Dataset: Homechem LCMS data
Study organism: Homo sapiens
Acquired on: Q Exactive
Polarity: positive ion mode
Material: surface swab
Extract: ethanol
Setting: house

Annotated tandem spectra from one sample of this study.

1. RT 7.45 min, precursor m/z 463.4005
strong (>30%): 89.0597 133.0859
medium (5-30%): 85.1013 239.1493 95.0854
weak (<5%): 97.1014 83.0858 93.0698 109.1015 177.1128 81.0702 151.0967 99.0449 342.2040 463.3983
The ion is C26H55O6+. Likely class: Organooxygen compounds.
Annotated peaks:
83.0858 = C6H11+
85.1013 = C6H13+
95.0854 = C7H11+
97.1014 = C7H13+
239.1493 = C10H23O6+
463.3983 = C26H55O6+ (precursor)

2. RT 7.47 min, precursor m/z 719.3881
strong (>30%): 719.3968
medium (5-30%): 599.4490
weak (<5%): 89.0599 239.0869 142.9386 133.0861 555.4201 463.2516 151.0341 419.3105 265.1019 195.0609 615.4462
No confident match or formula.

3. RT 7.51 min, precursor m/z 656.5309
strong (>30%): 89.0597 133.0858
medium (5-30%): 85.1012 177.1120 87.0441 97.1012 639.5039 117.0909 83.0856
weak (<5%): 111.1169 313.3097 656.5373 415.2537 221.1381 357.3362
The ion is C34H74NO10+. Likely class: Organooxygen compounds.
Annotated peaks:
83.0856 = C6H11+
85.1012 = C6H13+
87.0441 = C4H7O2+
97.1012 = C7H13+
111.1169 = C8H15+
117.0909 = C6H13O2+
639.5039 = C34H71O10+ (NH3 lost)
656.5373 = C34H74NO10+ (precursor)

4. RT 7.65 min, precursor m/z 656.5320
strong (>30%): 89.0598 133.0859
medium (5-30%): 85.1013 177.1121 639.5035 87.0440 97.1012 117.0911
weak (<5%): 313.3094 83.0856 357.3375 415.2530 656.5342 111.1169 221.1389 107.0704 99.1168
The ion is C34H74NO10+. Likely class: Organooxygen compounds.
Annotated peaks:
85.1013 = C6H13+
87.0440 = C4H7O2+
97.1012 = C7H13+
117.0911 = C6H13O2+
313.3094 = C20H41O2+
639.5035 = C34H71O10+ (NH3 lost)
656.5342 = C34H74NO10+ (precursor)

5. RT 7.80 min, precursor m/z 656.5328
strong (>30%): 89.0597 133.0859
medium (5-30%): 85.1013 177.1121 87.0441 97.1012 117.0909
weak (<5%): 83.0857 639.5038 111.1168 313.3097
The ion is C34H74NO10+. Likely class: Organooxygen compounds.
Annotated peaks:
83.0857 = C6H11+
85.1013 = C6H13+
87.0441 = C4H7O2+
97.1012 = C7H13+
117.0909 = C6H13O2+
639.5038 = C34H71O10+ (NH3 lost)

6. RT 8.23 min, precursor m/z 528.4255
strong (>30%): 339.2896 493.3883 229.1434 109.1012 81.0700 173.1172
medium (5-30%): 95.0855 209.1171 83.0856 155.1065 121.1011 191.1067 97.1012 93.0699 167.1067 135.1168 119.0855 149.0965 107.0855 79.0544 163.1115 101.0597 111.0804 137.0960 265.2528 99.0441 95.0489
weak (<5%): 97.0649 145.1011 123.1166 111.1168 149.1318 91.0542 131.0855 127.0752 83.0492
Ion C30H58NO6+, likely [M+NH4]+ of C30H54O6; structure open. Likely class: Glycerolipids.
Annotated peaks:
79.0544 = C6H7+
81.0700 = C6H9+
83.0856 = C6H11+
93.0699 = C7H9+
95.0489 = C6H7O+
95.0855 = C7H11+
97.0649 = C6H9O+
97.1012 = C7H13+
99.0441 = C5H7O2+
101.0597 = C5H9O2+
107.0855 = C8H11+
109.1012 = C8H13+
111.0804 = C7H11O+
111.1168 = C8H15+
119.0855 = C9H11+
121.1011 = C9H13+
123.1166 = C9H15+
135.1168 = C10H15+
137.0960 = C9H13O+
145.1011 = C11H13+
149.0965 = C10H13O+
155.1065 = C9H15O2+
163.1115 = C11H15O+
167.1067 = C10H15O2+
173.1172 = C9H17O3+
191.1067 = C12H15O2+
209.1171 = C12H17O3+
229.1434 = C12H21O4+
265.2528 = C18H33O+
339.2896 = C21H39O3+
493.3883 = C30H53O5+ (H2O + NH3 lost)

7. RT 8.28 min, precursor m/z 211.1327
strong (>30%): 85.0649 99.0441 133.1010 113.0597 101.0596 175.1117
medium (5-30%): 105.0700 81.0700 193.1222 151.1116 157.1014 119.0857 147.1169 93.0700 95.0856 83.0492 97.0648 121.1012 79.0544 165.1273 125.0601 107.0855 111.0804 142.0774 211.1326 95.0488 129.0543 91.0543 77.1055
The ion is C12H19O3+.
Annotated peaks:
79.0544 = C6H7+
81.0700 = C6H9+
83.0492 = C5H7O+
85.0649 = C5H9O+
91.0543 = C7H7+
93.0700 = C7H9+
95.0488 = C6H7O+
95.0856 = C7H11+
97.0648 = C6H9O+
99.0441 = C5H7O2+
101.0596 = C5H9O2+
105.0700 = C8H9+
107.0855 = C8H11+
111.0804 = C7H11O+
113.0597 = C6H9O2+ (C6H10O lost)
119.0857 = C9H11+ (C3H8O3 lost)
121.1012 = C9H13+ (C3H6O3 lost)
125.0601 = C7H9O2+ (C5H10O lost)
129.0543 = C6H9O3+ (C6H10 lost)
142.0774 = C11H10+•
147.1169 = C11H15+ (CH2O2 + H2O lost)
151.1116 = C10H15O+ (C2H4O2 lost)
157.1014 = C12H13+ (3 H2O lost)
165.1273 = C11H17O+ (CH2O2 lost)
175.1117 = C12H15O+ (2 H2O lost)
193.1222 = C12H17O2+ (H2O lost)
211.1326 = C12H19O3+ (precursor)
